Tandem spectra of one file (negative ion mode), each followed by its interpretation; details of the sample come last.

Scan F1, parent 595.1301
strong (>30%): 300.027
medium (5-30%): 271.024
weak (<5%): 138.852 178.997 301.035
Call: Ion C26H27O16-, likely [M-H]- of C26H28O16; structure open. Likely class: Flavonoids.
Structure candidates for C26H28O16 [M-H]-, most likely first: Quercetin 3-sambubioside, O=c1c(OC2OC(CO)C(O)C(O)C2OC2OCC(O)C(O)C2O)c(-c2ccc(O)c(O)c2)oc2cc(O)cc(O)c12 0.14 | none of these 0.86
Annotated peaks: m/z 300.027 C15H8O7-• | m/z 301.035 C15H9O7-

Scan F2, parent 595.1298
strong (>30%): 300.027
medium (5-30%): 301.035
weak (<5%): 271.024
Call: Ion C26H27O16-, likely [M-H]- of C26H28O16; structure open. Likely class: Flavonoids.
Structure candidates for C26H28O16 [M-H]-, most likely first: Quercetin 3-sambubioside, O=c1c(OC2OC(CO)C(O)C(O)C2OC2OCC(O)C(O)C2O)c(-c2ccc(O)c(O)c2)oc2cc(O)cc(O)c12 0.14 | none of these 0.86
Annotated peaks: m/z 300.027 C15H8O7-• | m/z 301.035 C15H9O7-

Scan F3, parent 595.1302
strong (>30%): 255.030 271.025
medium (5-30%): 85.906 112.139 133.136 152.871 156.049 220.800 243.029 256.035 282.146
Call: Ion C26H27O16-, likely [M-H]- of C26H28O16; structure open. Likely class: Flavonoids.
Structure candidates for C26H28O16 [M-H]-, most likely first: Quercetin 3-sambubioside, O=c1c(OC2OC(CO)C(O)C(O)C2OC2OCC(O)C(O)C2O)c(-c2ccc(O)c(O)c2)oc2cc(O)cc(O)c12 0.21 | none of these 0.79
Annotated peaks: m/z 243.029 C13H7O5-

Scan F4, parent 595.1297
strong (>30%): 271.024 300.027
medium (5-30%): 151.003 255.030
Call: Ion C26H27O16-, likely [M-H]- of C26H28O16; structure open. Likely class: Flavonoids.
Structure candidates for C26H28O16 [M-H]-, most likely first: Quercetin 3-sambubioside, O=c1c(OC2OC(CO)C(O)C(O)C2OC2OCC(O)C(O)C2O)c(-c2ccc(O)c(O)c2)oc2cc(O)cc(O)c12 0.20 | O=c1c(OC2OC(CO)C(O)C(O)C2OC2OC(CO)C(O)C2O)c(-c2ccc(O)c(O)c2)oc2cc(O)cc(O)c12 0.10 | O=c1c(OC2OC(CO)C(O)C2OC2OC(CO)C(O)C(O)C2O)c(-c2ccc(O)c(O)c2)oc2cc(O)cc(O)c12 0.04 | none of these 0.66
Annotated peaks: m/z 300.027 C15H8O7-•

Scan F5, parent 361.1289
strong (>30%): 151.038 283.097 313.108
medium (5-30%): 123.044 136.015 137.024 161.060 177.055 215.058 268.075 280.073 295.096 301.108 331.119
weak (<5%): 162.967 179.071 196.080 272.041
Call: The ion is C19H21O7-.
Annotated peaks: m/z 137.024 C7H5O3- | m/z 161.060 C10H9O2- | m/z 179.071 C10H11O3- | m/z 268.075 C16H12O4-• | m/z 283.097 C17H15O4- (C2H6O3 lost) | m/z 301.108 C17H17O5- (C2H4O2 lost) | m/z 313.108 C18H17O5- (CH4O2 lost) | m/z 331.119 C18H19O6- (CH2O lost)

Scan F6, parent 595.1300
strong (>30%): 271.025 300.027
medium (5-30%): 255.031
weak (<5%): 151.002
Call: Ion C26H27O16-, likely [M-H]- of C26H28O16; structure open.
Structure candidates for C26H28O16 [M-H]-, most likely first: Quercetin 3-sambubioside, O=c1c(OC2OC(CO)C(O)C(O)C2OC2OCC(O)C(O)C2O)c(-c2ccc(O)c(O)c2)oc2cc(O)cc(O)c12 0.20 | O=c1c(OC2OC(CO)C(O)C(O)C2OC2OC(CO)C(O)C2O)c(-c2ccc(O)c(O)c2)oc2cc(O)cc(O)c12 0.10 | O=c1c(OC2OC(CO)C(O)C2OC2OC(CO)C(O)C(O)C2O)c(-c2ccc(O)c(O)c2)oc2cc(O)cc(O)c12 0.04 | none of these 0.66
Annotated peaks: m/z 300.027 C15H8O7-•

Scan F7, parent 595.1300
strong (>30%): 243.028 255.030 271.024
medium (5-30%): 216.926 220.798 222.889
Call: Ion C26H27O16-, likely [M-H]- of C26H28O16; structure open. Likely class: Flavonoids.
Structure candidates for C26H28O16 [M-H]-, most likely first: Quercetin 3-sambubioside, O=c1c(OC2OC(CO)C(O)C(O)C2OC2OCC(O)C(O)C2O)c(-c2ccc(O)c(O)c2)oc2cc(O)cc(O)c12 0.21 | none of these 0.79

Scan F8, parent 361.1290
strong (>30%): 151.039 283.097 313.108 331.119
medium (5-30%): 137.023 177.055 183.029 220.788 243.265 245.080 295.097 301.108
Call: The ion is C19H21O7-. Likely class: Furanoid lignans.
Annotated peaks: m/z 177.055 C10H9O3- | m/z 183.029 C8H7O5- | m/z 283.097 C17H15O4- (C2H6O3 lost) | m/z 301.108 C17H17O5- (C2H4O2 lost) | m/z 313.108 C18H17O5- (CH4O2 lost) | m/z 331.119 C18H19O6- (CH2O lost)
